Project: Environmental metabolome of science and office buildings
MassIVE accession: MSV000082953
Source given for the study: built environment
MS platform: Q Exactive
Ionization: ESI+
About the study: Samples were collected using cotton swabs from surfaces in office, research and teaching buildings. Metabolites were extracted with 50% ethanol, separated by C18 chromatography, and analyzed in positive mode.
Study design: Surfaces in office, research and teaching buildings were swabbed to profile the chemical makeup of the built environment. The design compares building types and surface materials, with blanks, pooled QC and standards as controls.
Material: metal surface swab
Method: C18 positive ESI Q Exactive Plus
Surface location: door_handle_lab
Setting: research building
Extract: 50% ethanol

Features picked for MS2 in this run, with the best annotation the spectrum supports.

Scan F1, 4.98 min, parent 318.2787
1) 58.0654 11 "C3H8N+"
2) 91.0541 38 "C7H7+"
3) 92.0575 1
4) 99.0804 2 "C6H11O+"
5) 113.0960 1
6) 183.1742 2 "C12H23O+"
7) 226.2163 26 "C14H28NO+ (C7H8 lost)"
8) 227.2196 2
9) 318.2786 100 "precursor"
Call: The ion is C21H36NO+. Estimated probability 1.00.

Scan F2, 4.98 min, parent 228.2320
1) 55.0545 4 "C4H7+"
2) 57.0701 2 "C4H9+"
3) 58.0653 22 "C3H8N+"
4) 67.0543 7 "C5H7+"
5) 69.0699 6 "C5H9+"
6) 71.0491 6 "C4H7O+"
7) 81.0698 11 "C6H9+"
8) 83.0854 10 "C6H11+"
9) 84.0807 5 "C5H10N+"
10) 85.0647 3 "C5H9O+"
11) 87.1042 3
12) 93.0698 2 "C7H9+"
13) 95.0854 21 "C7H11+"
14) 97.0647 2 "C6H9O+"
15) 97.1011 8 "C7H13+"
16) 109.1011 16 "C8H13+"
17) 111.0803 2 "C7H11O+"
18) 119.0854 3
19) 123.1167 3 "C9H15+"
20) 133.1011 3
21) 147.1167 2
22) 151.1480 2 "C11H19+ (C3H11NO lost)"
23) 175.1479 13
24) 183.1742 6 "C12H23O+ (C2H7N lost)"
25) 193.1586 7
26) 210.2214 7 "C14H28N+ (H2O lost)"
27) 211.1689 2
28) 228.2319 100 "precursor"
Call: The ion is C14H30NO+. Estimated probability 0.97.

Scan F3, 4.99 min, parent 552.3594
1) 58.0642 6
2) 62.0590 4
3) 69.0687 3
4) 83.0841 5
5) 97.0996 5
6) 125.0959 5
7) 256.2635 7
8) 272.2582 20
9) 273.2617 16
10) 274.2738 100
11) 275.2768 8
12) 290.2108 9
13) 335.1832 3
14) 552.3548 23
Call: No annotation.

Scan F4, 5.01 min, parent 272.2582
1) 57.0701 5 "C4H9+"
2) 58.0654 18 "C3H8N+"
3) 62.0602 2 "C2H8NO+"
4) 67.0542 1
5) 69.0699 1
6) 81.0698 1 "C6H9+"
7) 83.0854 1
8) 95.0855 1 "C7H11+"
9) 109.1011 2 "C8H13+"
10) 114.1276 2 "C7H16N+"
11) 127.1116 6 "C8H15O+"
12) 128.1434 1 "C8H18N+"
13) 211.2053 2 "C14H27O+ (C2H7NO lost)"
14) 254.2476 3 "C16H32NO+ (H2O lost)"
15) 272.2581 100 "precursor"
Call: The ion is C16H34NO2+. Estimated probability 1.00.

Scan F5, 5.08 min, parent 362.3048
1) 55.0180 1 "C3H3O+"
2) 57.0701 2 "C4H9+"
3) 58.0653 16 "C3H8N+"
4) 67.0543 1 "C5H7+"
5) 69.0699 1 "C5H9+"
6) 71.0491 4 "C4H7O+"
7) 81.0698 2 "C6H9+"
8) 83.0854 1 "C6H11+"
9) 85.0646 2 "C5H9O+"
10) 87.0439 2 "C4H7O2+"
11) 91.0541 28 "C7H7+"
12) 92.0574 1
13) 95.0854 2 "C7H11+"
14) 97.0647 27 "C6H9O+"
15) 107.0854 1 "C8H11+"
16) 109.1011 3 "C8H13+"
17) 121.1011 3 "C9H13+"
18) 127.1116 4 "C8H15O+"
19) 135.1167 2 "C10H15+"
20) 136.1118 6 "C9H14N+"
21) 167.0703 1
22) 191.1791 1 "C14H23+"
23) 209.1897 21 "C14H25O+"
24) 210.1933 2
25) 227.2002 10 "C14H27O2+"
26) 254.2474 4 "C16H32NO+"
27) 270.2423 9 "C16H32NO2+ (C7H8 lost)"
28) 362.3047 100 "precursor"
Call: The ion is C23H40NO2+. Estimated probability 1.00.

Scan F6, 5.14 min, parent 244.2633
1) 55.0545 9 "C4H7+"
2) 57.0701 9 "C4H9+"
3) 58.0653 4 "C3H8N+"
4) 60.0446 24 "C2H6NO+"
5) 67.0542 3
6) 69.0699 19 "C5H9+"
7) 71.0855 4 "C5H11+"
8) 72.0443 12
9) 72.0807 6 "C4H10N+"
10) 81.0698 4 "C6H9+"
11) 83.0854 23 "C6H11+"
12) 84.0807 3 "C5H10N+"
13) 95.0854 3
14) 97.1011 24 "C7H13+"
15) 104.0704 3
16) 107.0853 3
17) 111.1167 6 "C8H15+"
18) 118.0861 5
19) 125.0959 10
20) 163.1480 3
21) 183.1742 6
22) 189.1119 10
23) 214.2162 19 "C13H28NO+ (C2H6 lost)"
24) 226.1817 6
25) 226.2173 28
26) 226.2524 74 "C15H32N+ (H2O lost)"
27) 227.2556 7
28) 244.2633 100 "precursor"
Call: Ion C15H34NO+, likely [M+H]+ of C15H33NO; structure open. Estimated probability 0.93.

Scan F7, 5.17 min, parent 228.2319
1) 58.0653 45 "C3H8N+"
2) 72.0807 15 "C4H10N+"
3) 73.0884 2
4) 228.2319 100 "precursor"
Call: The ion is C14H30NO+. Estimated probability 0.98.

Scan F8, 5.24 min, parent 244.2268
1) 55.0545 5 "C4H7+"
2) 57.0701 12 "C4H9+"
3) 58.0654 5 "C3H8N+"
4) 60.0446 48 "C2H6NO+"
5) 62.0602 11 "C2H8NO+"
6) 69.0699 7 "C5H9+"
7) 70.0652 3 "C4H8N+"
8) 71.0855 10 "C5H11+"
9) 72.0444 12 "C3H6NO+"
10) 81.0699 3 "C6H9+"
11) 83.0854 9 "C6H11+"
12) 84.0807 9 "C5H10N+"
13) 85.1011 5 "C6H13+"
14) 90.0549 3 "C3H8NO2+"
15) 95.0855 3 "C7H11+"
16) 97.1012 11 "C7H13+"
17) 111.1169 3 "C8H15+"
18) 125.0960 8 "C8H13O+"
19) 183.1742 5 "C12H23O+ (C2H7NO lost)"
20) 189.1119 7
21) 196.2059 4 "C13H26N+ (CH4O2 lost)"
22) 198.2215 4 "C13H28N+ (CH2O2 lost)"
23) 214.2164 41 "C13H28NO+ (CH2O lost)"
24) 215.2199 5
25) 226.1813 8
26) 226.2162 24 "C14H28NO+ (H2O lost)"
27) 226.2503 5
28) 244.2264 100 "precursor"
Call: Ion C14H30NO2+, likely [M+H]+ of C14H29NO2; structure open. Estimated probability 0.72.

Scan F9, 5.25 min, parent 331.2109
1) 55.0545 12 "C4H7+"
2) 67.0543 5 "C5H7+"
3) 69.0699 11 "C5H9+"
4) 81.0698 7 "C6H9+"
5) 83.0854 54 "C6H11+"
6) 91.0541 20 "C7H7+"
7) 93.0698 6 "C7H9+"
8) 97.1011 36 "C7H13+"
9) 107.0854 8 "C8H11+"
10) 111.0803 31 "C7H11O+"
11) 121.1011 7 "C9H13+"
12) 125.0960 58 "C8H13O+"
13) 129.0909 13 "C7H13O2+"
14) 139.0753 14 "C8H11O2+"
15) 139.1116 18 "C9H15O+"
16) 143.1065 11 "C8H15O2+"
17) 149.0595 6 "C9H9O2+"
18) 153.0909 6 "C9H13O2+"
19) 157.0857 17 "C8H13O3+"
20) 157.1221 7 "C9H17O2+"
21) 171.1012 10 "C9H15O3+"
22) 175.0963 100 "C8H15O4+"
23) 176.0997 6
24) 189.1120 94 "C9H17O4+"
25) 190.1155 6
26) 240.1954 8
27) 295.1900 6 "C17H27O4+ (2 H2O lost)"
28) 313.2012 11 "C17H29O5+ (H2O lost)"
Call: Ion C17H31O6+, likely [M+H]+ of C17H30O6; structure open. Estimated probability 0.95.

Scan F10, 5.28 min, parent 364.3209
1) 57.0702 1
2) 58.0654 29 "C3H8N+"
3) 59.0687 1
4) 67.0542 1
5) 69.0698 1 "C5H9+"
6) 71.0491 1
7) 72.0807 3 "C4H10N+"
8) 81.0699 2 "C6H9+"
9) 83.0855 1
10) 84.0806 1
11) 85.0647 1
12) 91.0541 24 "C7H7+"
13) 92.0574 3
14) 95.0854 2 "C7H11+"
15) 97.1012 1
16) 102.0912 1 "C5H12NO+"
17) 109.1010 1 "C8H13+"
18) 136.1120 4 "C9H14N+"
19) 238.2532 1 "C16H32N+"
20) 254.2477 2 "C16H32NO+"
21) 256.2632 6 "C16H34NO+"
22) 272.2586 1 "C16H34NO2+ (C7H8 lost)"
23) 364.3201 100 "precursor"
Call: The ion is C23H42NO2+. Estimated probability 1.00.

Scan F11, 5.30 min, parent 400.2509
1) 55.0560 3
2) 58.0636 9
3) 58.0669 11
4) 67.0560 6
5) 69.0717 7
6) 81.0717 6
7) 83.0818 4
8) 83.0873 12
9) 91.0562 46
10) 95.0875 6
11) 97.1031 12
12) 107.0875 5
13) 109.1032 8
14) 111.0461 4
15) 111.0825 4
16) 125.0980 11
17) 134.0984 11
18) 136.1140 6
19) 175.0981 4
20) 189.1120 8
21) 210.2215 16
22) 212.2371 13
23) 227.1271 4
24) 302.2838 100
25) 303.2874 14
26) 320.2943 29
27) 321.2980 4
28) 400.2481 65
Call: Unknown.

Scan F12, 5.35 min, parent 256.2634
1) 57.0701 4 "C4H9+"
2) 58.0654 24 "C3H8N+"
3) 67.0542 3 "C5H7+"
4) 69.0699 3 "C5H9+"
5) 70.0652 6 "C4H8N+"
6) 71.0491 5 "C4H7O+"
7) 71.0855 3 "C5H11+"
8) 81.0698 5 "C6H9+"
9) 83.0854 2 "C6H11+"
10) 84.0807 2 "C5H10N+"
11) 85.1011 2
12) 95.0854 7 "C7H11+"
13) 97.1011 2
14) 109.1012 4 "C8H13+"
15) 116.0705 11
16) 123.1167 2
17) 211.2055 47 "C14H27O+ (C2H7N lost)"
18) 212.2089 4
19) 214.2527 13 "C14H32N+ (C2H2O lost)"
20) 215.2559 4
21) 238.2525 2 "C16H32N+ (H2O lost)"
22) 256.2632 100 "precursor"
Call: The ion is C16H34NO+. Estimated probability 1.00.

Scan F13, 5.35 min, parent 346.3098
1) 58.0654 12 "C3H8N+"
2) 91.0541 33 "C7H7+"
3) 92.0574 1
4) 136.1120 1 "C9H14N+"
5) 254.2475 22 "C16H32NO+ (C7H8 lost)"
6) 255.2507 2
7) 346.3098 100 "precursor"
Call: The ion is C23H40NO+. Likely class: Benzene and substituted derivatives. Estimated probability 1.00.

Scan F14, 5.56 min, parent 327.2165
1) 55.0545 15 "C4H7+"
2) 67.0543 5 "C5H7+"
3) 69.0699 19 "C5H9+"
4) 79.0541 4
5) 81.0698 7 "C6H9+"
6) 83.0854 78 "C6H11+"
7) 93.0698 8 "C7H9+"
8) 95.0854 8 "C7H11+"
9) 97.0647 5 "C6H9O+"
10) 97.1011 13 "C7H13+"
11) 107.0854 8 "C8H11+"
12) 111.0803 48 "C7H11O+"
13) 121.1010 4
14) 125.0960 18 "C8H13O+"
15) 129.0909 11 "C7H13O2+"
16) 135.1167 14 "C10H15+"
17) 139.0752 29 "C8H11O2+"
18) 139.1115 6 "C9H15O+"
19) 153.0909 5 "C9H13O2+"
20) 153.1271 13 "C10H17O+"
21) 157.0857 20 "C8H13O3+"
22) 171.1377 4
23) 175.0963 100 "C8H15O4+"
24) 176.0997 5
25) 179.1064 3
26) 189.1120 21 "C9H17O4+"
27) 291.1954 5 "C18H27O3+ (2 H2O lost)"
28) 309.2060 8 "C18H29O4+ (H2O lost)"
Call: Tentative composition C18H31O5+. Estimated probability 0.79.

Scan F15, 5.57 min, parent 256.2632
1) 55.0545 2 "C4H7+"
2) 57.0701 2 "C4H9+"
3) 58.0654 24 "C3H8N+"
4) 67.0543 2 "C5H7+"
5) 69.0699 4 "C5H9+"
6) 71.0492 5 "C4H7O+"
7) 71.0855 2 "C5H11+"
8) 81.0698 4 "C6H9+"
9) 83.0854 2 "C6H11+"
10) 84.0807 5 "C5H10N+"
11) 85.1011 1 "C6H13+"
12) 87.1042 3
13) 95.0854 5 "C7H11+"
14) 97.1011 2 "C7H13+"
15) 109.1011 3 "C8H13+"
16) 114.0912 1
17) 123.1168 1 "C9H15+"
18) 211.2054 5 "C14H27O+ (C2H7N lost)"
19) 214.2527 5 "C14H32N+ (C2H2O lost)"
20) 215.2560 1
21) 238.2527 8 "C16H32N+ (H2O lost)"
22) 239.2563 1
23) 256.2632 100 "precursor"
Call: The ion is C16H34NO+. Possibly formed in the source. Estimated probability 1.00.

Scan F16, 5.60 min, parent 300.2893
1) 55.0546 1 "C4H7+"
2) 57.0701 2 "C4H9+"
3) 58.0653 23 "C3H8N+"
4) 60.0810 1
5) 62.0602 3 "C2H8NO+"
6) 67.0543 2 "C5H7+"
7) 69.0698 2 "C5H9+"
8) 71.0855 2 "C5H11+"
9) 81.0698 5 "C6H9+"
10) 83.0490 1
11) 83.0854 2 "C6H11+"
12) 95.0854 5 "C7H11+"
13) 97.1011 2 "C7H13+"
14) 101.0596 4 "C5H9O2+"
15) 109.1010 2 "C8H13+"
16) 111.0439 5
17) 123.1166 1
18) 128.1432 2 "C8H18N+"
19) 129.0544 5
20) 137.1323 1 "C10H17+"
21) 141.1272 2 "C9H17O+"
22) 147.0650 3
23) 240.2320 1 "C15H30NO+ (C3H8O lost)"
24) 262.1934 2
25) 264.1897 2
26) 282.2786 4 "C18H36NO+ (H2O lost)"
27) 300.2898 100 "precursor"
Call: Ion C18H38NO2+, likely [M+H]+ of C18H37NO2; structure open. Estimated probability 0.76.

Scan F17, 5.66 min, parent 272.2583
1) 58.0653 25 "C3H8N+"
2) 62.0602 4
3) 88.0756 5 "C4H10NO+"
4) 100.0756 9 "C5H10NO+"
5) 118.0861 4 "C5H12NO2+"
6) 230.2476 100 "C14H32NO+ (C2H2O lost)"
7) 231.2509 30
8) 272.2579 11 "precursor"
Call: The ion is C16H34NO2+. Estimated probability 0.96.
Candidates for C16H33NO2 [M+H]+, with the chance of each: N-dodecyl-N-(2-hydroxyethyl)acetamide, CCCCCCCCCCCCN(CCO)C(C)=O 0.33 | 2-(Dodecyldimethylammonio)acetate, CCCCCCCCCCCC[N+](C)(C)CC(=O)[O-] 0.07 | something else 0.60

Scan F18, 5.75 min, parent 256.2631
1) 55.0545 2 "C4H7+"
2) 57.0701 3 "C4H9+"
3) 58.0654 21 "C3H8N+"
4) 67.0543 3 "C5H7+"
5) 69.0699 6 "C5H9+"
6) 71.0491 4 "C4H7O+"
7) 71.0855 3 "C5H11+"
8) 81.0698 7 "C6H9+"
9) 83.0854 4 "C6H11+"
10) 84.0807 4 "C5H10N+"
11) 85.0646 2 "C5H9O+"
12) 85.1011 2 "C6H13+"
13) 87.1042 3
14) 95.0855 8 "C7H11+"
15) 97.1011 4 "C7H13+"
16) 107.0855 2 "C8H11+"
17) 109.1011 4 "C8H13+"
18) 111.1168 2 "C8H15+"
19) 123.1168 2 "C9H15+"
20) 135.0803 2
21) 211.2054 14 "C14H27O+ (C2H7N lost)"
22) 214.2528 3 "C14H32N+ (C2H2O lost)"
23) 221.1899 1
24) 226.2530 2 "C15H32N+ (CH2O lost)"
25) 228.2320 4 "C14H30NO+ (C2H4 lost)"
26) 238.2527 7 "C16H32N+ (H2O lost)"
27) 240.0961 2
28) 256.2632 100 "precursor"
Call: The ion is C16H34NO+. Estimated probability 1.00.

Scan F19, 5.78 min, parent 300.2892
1) 55.0544 1
2) 57.0701 8 "C4H9+"
3) 58.0654 15 "C3H8N+"
4) 62.0602 3 "C2H8NO+"
5) 67.0543 2 "C5H7+"
6) 69.0699 2 "C5H9+"
7) 71.0855 8 "C5H11+"
8) 81.0698 6 "C6H9+"
9) 83.0854 3 "C6H11+"
10) 85.1011 8 "C6H13+"
11) 95.0854 16 "C7H11+"
12) 96.0887 1
13) 97.1010 1 "C7H13+"
14) 100.1119 1 "C6H14N+"
15) 109.1011 5 "C8H13+"
16) 114.1275 1
17) 151.1479 2 "C11H19+"
18) 169.1585 13 "C11H21O+"
19) 170.1626 1
20) 239.2366 25 "C16H31O+ (C2H7NO lost)"
21) 240.2401 3
22) 268.2633 6 "C17H34NO+ (CH4O lost)"
23) 269.2667 2
24) 282.2786 3 "C18H36NO+ (H2O lost)"
25) 300.2892 100 "precursor"
Call: The ion is C18H38NO2+. Estimated probability 1.00.

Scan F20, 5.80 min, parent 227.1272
1) 55.0545 12 "C4H7+"
2) 57.0701 4 "C4H9+"
3) 58.0654 5
4) 67.0543 14 "C5H7+"
5) 69.0699 8 "C5H9+"
6) 71.0491 3 "C4H7O+"
7) 79.0542 5 "C6H7+"
8) 81.0698 10 "C6H9+"
9) 83.0855 15 "C6H11+"
10) 93.0698 7 "C7H9+"
11) 95.0854 11 "C7H11+"
12) 97.1011 32 "C7H13+"
13) 100.1120 10
14) 107.0855 12 "C8H11+"
15) 109.1011 17 "C8H13+"
16) 121.1011 4 "C9H13+"
17) 123.0804 4 "C8H11O+"
18) 125.0960 40 "C8H13O+"
19) 133.1009 4 "C10H13+ (C2H6O4 lost)"
20) 135.0804 5 "C9H11O+ (C3H8O3 lost)"
21) 151.1118 4 "C10H15O+ (C2H4O3 lost)"
22) 153.0910 4 "C9H13O2+ (C3H6O2 lost)"
23) 171.1012 5 "C9H15O3+ (C3H4O lost)"
24) 175.1481 4
25) 184.2059 8
26) 189.1120 26 "C9H17O4+ (C3H2 lost)"
27) 209.1529 3
28) 227.1275 100 "precursor"
Call: The ion is C12H19O4+. Estimated probability 0.99.

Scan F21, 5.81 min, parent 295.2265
1) 55.0545 18 "C4H7+"
2) 67.0543 36 "C5H7+"
3) 69.0699 21 "C5H9+"
4) 71.0855 27 "C5H11+"
5) 79.0541 16 "C6H7+"
6) 81.0698 45 "C6H9+"
7) 83.0854 29 "C6H11+"
8) 91.0541 16 "C7H7+"
9) 93.0698 35 "C7H9+"
10) 95.0854 39 "C7H11+"
11) 97.1012 30 "C7H13+"
12) 99.0803 24 "C6H11O+"
13) 105.0697 16 "C8H9+"
14) 107.0854 29 "C8H11+"
15) 109.1011 30 "C8H13+"
16) 111.0803 29 "C7H11O+"
17) 121.1010 23 "C9H13+"
18) 125.0960 30 "C8H13O+"
19) 133.0647 36 "C9H9O+"
20) 133.1010 25 "C10H13+"
21) 135.1166 22 "C10H15+"
22) 147.1167 17 "C11H15+"
23) 149.1322 18 "C11H17+"
24) 151.1116 21 "C10H15O+"
25) 189.1120 19
26) 259.2054 17 "C18H27O+ (2 H2O lost)"
27) 277.2156 100 "C18H29O2+ (H2O lost)"
28) 295.2260 60 "precursor"
Call: The ion is C18H31O3+. Estimated probability 1.00.

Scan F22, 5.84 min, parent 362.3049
1) 55.0546 2 "C4H7+"
2) 57.0701 3 "C4H9+"
3) 58.0654 9 "C3H8N+"
4) 67.0543 3 "C5H7+"
5) 69.0699 4 "C5H9+"
6) 71.0856 3 "C5H11+"
7) 81.0698 5 "C6H9+"
8) 83.0490 2 "C5H7O+"
9) 83.0855 5 "C6H11+"
10) 84.0807 3 "C5H10N+"
11) 87.0439 3 "C4H7O2+"
12) 91.0541 29 "C7H7+"
13) 93.0698 2 "C7H9+"
14) 95.0854 6 "C7H11+"
15) 97.1010 4 "C7H13+"
16) 107.0855 3 "C8H11+"
17) 109.1010 5 "C8H13+"
18) 121.1011 3 "C9H13+"
19) 135.1167 2 "C10H15+"
20) 136.1119 8 "C9H14N+"
21) 173.1174 3
22) 211.2058 4 "C14H27O+"
23) 227.2004 8 "C14H27O2+"
24) 252.2310 3 "C16H30NO+"
25) 254.2475 13 "C16H32NO+"
26) 270.2422 7 "C16H32NO2+ (C7H8 lost)"
27) 279.0631 4
28) 362.3051 100 "precursor"
Call: Tentative composition C23H40NO2+. Estimated probability 0.87.
